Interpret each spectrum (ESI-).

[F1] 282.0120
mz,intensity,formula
74.991,100,C2H3OS-
84.045,7,C4H6NO- (C4H6O5S2 lost)
87.009,5,C3H3O3- (C5H9NO3S2 lost)
116.017,27,C4H6NOS- (C4H6O5S lost)
120.996,75,C3H5O3S- (C5H7NO3S lost)
128.035,11,C5H6NO3- (C3H6O3S2 lost)
152.035,4,C7H6NO3- (CH6O3S2 lost)
152.969,75,C3H5O3S2- (C5H7NO3 lost)
162.023,52,C5H8NO3S- (C3H4O3S lost)
238.003,9,
-> Likely formula C8H13NO6S2 ([M-H]-, ion C8H12NO6S2-). Class: Carboxylic acids and derivatives. CE 25.

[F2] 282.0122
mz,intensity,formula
74.991,100,C2H3OS-
84.045,8,C4H6NO- (C4H6O5S2 lost)
87.009,6,C3H3O3- (C5H9NO3S2 lost)
108.045,6,C6H6NO- (C2H6O5S2 lost)
116.017,21,C4H6NOS- (C4H6O5S lost)
120.996,49,C3H5O3S- (C5H7NO3S lost)
128.035,9,C5H6NO3- (C3H6O3S2 lost)
152.969,30,C3H5O3S2- (C5H7NO3 lost)
162.023,24,C5H8NO3S- (C3H4O3S lost)
192.960,4,
238.003,5,
-> Likely formula C8H13NO6S2 ([M-H]-, ion C8H12NO6S2-). Class: Carboxylic acids and derivatives. CE 30.

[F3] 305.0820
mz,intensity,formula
84.045,9,C4H6NO-
96.960,5,HO4S-
128.035,8,C5H6NO3- (C6H11NO3S lost)
134.028,8,C4H8NO2S- (C7H9NO4 lost)
142.051,84,C6H8NO3- (C5H9NO3S lost)
146.961,4,
158.028,4,C6H8NO2S- (C5H9NO4 lost)
162.023,13,C5H8NO3S- (C6H9NO3 lost)
174.956,4,
176.038,100,C6H10NO3S- (C5H7NO3 lost)
-> Likely formula C11H18N2O6S ([M-H]-, ion C11H17N2O6S-). Class: Carboxylic acids and derivatives. CE 30.
Chance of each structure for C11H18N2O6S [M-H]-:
  0.15 CC(=O)NC(CCSCC(NC(C)=O)C(=O)O)C(=O)O (in silico)
  0.85 other

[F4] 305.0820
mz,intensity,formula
128.035,2,C5H6NO3- (C6H11NO3S lost)
162.023,1,C5H8NO3S- (C6H9NO3 lost)
174.956,1,
176.038,16,C6H10NO3S- (C5H7NO3 lost)
305.081,100,C11H17N2O6S- (precursor)
-> Likely formula C11H18N2O6S ([M-H]-, ion C11H17N2O6S-). Class: Carboxylic acids and derivatives. CE 10.
Chance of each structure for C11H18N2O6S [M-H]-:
  0.15 CC(=O)NC(CCSCC(NC(C)=O)C(=O)O)C(=O)O (in silico)
  0.85 other

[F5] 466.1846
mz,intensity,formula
113.024,8,C5H5O3-
118.051,5,C4H8NO3-
131.046,7,C4H7N2O3-
190.012,12,C6H6O7-•
209.057,9,C9H9N2O4-
227.083,9,C13H11N2O2-
230.013,10,
231.016,5,
234.002,65,
245.093,12,C13H13N2O3-
257.093,12,C14H13N2O3-
262.076,6,
302.115,73,C15H16N3O4- (C6H12O5 lost)
314.115,7,C16H16N3O4- (C5H12O5 lost)
332.125,68,C16H18N3O5- (C5H10O4 lost)
346.141,10,C17H20N3O5- (C4H8O4 lost)
365.136,12,C17H21N2O7- (C4H7NO2 lost)
376.152,19,C18H22N3O6- (C3H6O3 lost)
404.147,13,C19H22N3O7- (C2H6O2 lost)
422.157,100,C19H24N3O8- (C2H4O lost)
466.183,94,C21H28N3O9- (precursor)
-> Likely formula C21H29N3O9 ([M-H]-, ion C21H28N3O9-). Class: Carboxylic acids and derivatives. CE 25.

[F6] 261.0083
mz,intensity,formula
59.014,6,C2H3O2-
79.957,4,
119.050,34,C8H7O- (CH2O6S lost)
121.029,100,C7H5O2- (C2H4O5S lost)
181.037,10,
181.051,58,C9H9O4- (SO3 lost)
199.007,80,C8H7O4S- (CH2O3 lost)
200.986,31,C7H5O5S- (C2H4O2 lost)
261.008,18,C9H9O7S- (precursor)
-> Composition C9H9O7S-; not identified further. CE 30.

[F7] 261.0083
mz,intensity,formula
119.050,3,C8H7O- (CH2O6S lost)
121.029,12,C7H5O2- (C2H4O5S lost)
181.037,9,
181.051,28,C9H9O4- (SO3 lost)
199.007,58,C8H7O4S- (CH2O3 lost)
200.986,27,C7H5O5S- (C2H4O2 lost)
261.008,100,C9H9O7S- (precursor)
-> Composition C9H9O7S-; not identified further. CE 20.

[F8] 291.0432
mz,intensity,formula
181.020,7,
204.010,100,C8H7NNaO2S- (C3H5NO2 lost)
-> Composition C11H12N2NaO4S-; not identified further. Class: Carboxylic acids and derivatives. This ion alone may not settle the call. CE 30.

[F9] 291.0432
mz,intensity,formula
204.010,100,C8H7NNaO2S- (C3H5NO2 lost)
291.043,38,C11H12N2NaO4S- (precursor)
-> Composition C11H12N2NaO4S-; not identified further. Class: Carboxylic acids and derivatives. This ion alone may not settle the call. CE 20.

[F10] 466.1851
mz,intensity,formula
74.025,38,C2H4NO2-
87.056,12,C3H7N2O-
100.004,10,C3H2NO3-
131.046,100,C4H7N2O3-
143.046,11,C5H7N2O3-
156.082,4,C11H10N-
158.061,9,C10H8NO-
172.992,8,
183.093,6,C12H11N2-
188.072,5,C11H10NO2-
199.088,7,C12H11N2O-
227.083,33,C13H11N2O2-
230.130,13,C13H16N3O-
239.083,4,C14H11N2O2-
240.115,17,C14H14N3O-
245.093,8,C13H13N2O3-
257.094,20,C14H13N2O3-
258.125,7,C14H16N3O2-
270.089,12,C14H12N3O3- (C7H16O6 lost)
270.125,5,C15H16N3O2- (C6H12O7 lost)
272.105,8,C14H14N3O3- (C7H14O6 lost)
274.120,13,C14H16N3O3- (C7H12O6 lost)
284.105,9,C15H14N3O3- (C6H14O6 lost)
302.115,43,C15H16N3O4- (C6H12O5 lost)
314.115,7,C16H16N3O4- (C5H12O5 lost)
326.115,4,
332.126,24,C16H18N3O5- (C5H10O4 lost)
422.157,5,C19H24N3O8- (C2H4O lost)
-> Likely formula C21H29N3O9 ([M-H]-, ion C21H28N3O9-). CE 40.

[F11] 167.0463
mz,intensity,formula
66.034,100,C4H4N- (C3H3NO3 lost)
74.024,14,C2H4NO2- (C5H3NO lost)
102.932,16,
103.920,8,
-> Likely formula C7H8N2O3 ([M-H]-, ion C7H7N2O3-). CE 50.
Chance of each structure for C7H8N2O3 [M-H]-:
  0.53 2-(1H-pyrrole-2-carbonylamino)acetic acid, O=C(O)CNC(=O)c1ccc[nH]1
  0.47 other

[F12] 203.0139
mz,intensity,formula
123.056,100,C6H7N2O- (SO3 lost)
203.013,46,C6H7N2O4S- (precursor)
-> Likely formula C6H8N2O4S ([M-H]-, ion C6H7N2O4S-). CE 20.
Chance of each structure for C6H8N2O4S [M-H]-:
  0.16 (4,6-dimethylpyrimidin-2-yl) hydrogen sulfate, Cc1cc(C)nc(OS(=O)(=O)O)n1
  0.03 (3,4-diaminophenyl) hydrogen sulfate, Nc1ccc(OS(=O)(=O)O)cc1N
  0.03 Cc1ncc(OS(=O)(=O)O)c(C)n1 (in silico)
  0.78 other

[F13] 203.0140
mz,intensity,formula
59.014,1,C2H3O2- (C4H4N2O2S lost)
123.056,13,C6H7N2O- (SO3 lost)
185.082,1,
190.983,1,
203.013,100,C6H7N2O4S- (precursor)
-> Likely formula C6H8N2O4S ([M-H]-, ion C6H7N2O4S-). CE 10.
Chance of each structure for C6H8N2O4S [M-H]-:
  0.16 (4,6-dimethylpyrimidin-2-yl) hydrogen sulfate, Cc1cc(C)nc(OS(=O)(=O)O)n1
  0.03 (3,4-diaminophenyl) hydrogen sulfate, Nc1ccc(OS(=O)(=O)O)cc1N
  0.03 Cc1ncc(OS(=O)(=O)O)c(C)n1 (in silico)
  0.78 other

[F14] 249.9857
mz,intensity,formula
79.957,10,
155.005,15,C6H5NO2S-•
170.028,24,C7H8NO2S- (SO3 lost)
234.962,100,C6H5NO5S2-•
249.985,12,C7H8NO5S2- (precursor)
-> Ion C7H8NO5S2-; neutral C7H9NO5S2, RDBE 4; structure open. CE 25.

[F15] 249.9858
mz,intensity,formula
79.957,5,
170.028,17,C7H8NO2S- (SO3 lost)
234.962,100,C6H5NO5S2-•
249.985,42,C7H8NO5S2- (precursor)
-> Formula C7H9NO5S2 ([M-H]-), rings plus double bonds: 4. No structure assigned. CE 20.

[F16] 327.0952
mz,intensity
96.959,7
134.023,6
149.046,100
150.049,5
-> Composition C12H15N4O7-; not identified further. CE 50.

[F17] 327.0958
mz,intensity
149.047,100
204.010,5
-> Composition C12H15N4O7-; not identified further. CE 40.

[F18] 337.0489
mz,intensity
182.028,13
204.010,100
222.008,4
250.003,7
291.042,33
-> Not annotated. CE 30.

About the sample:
Study organism: Homo sapiens
Dataset: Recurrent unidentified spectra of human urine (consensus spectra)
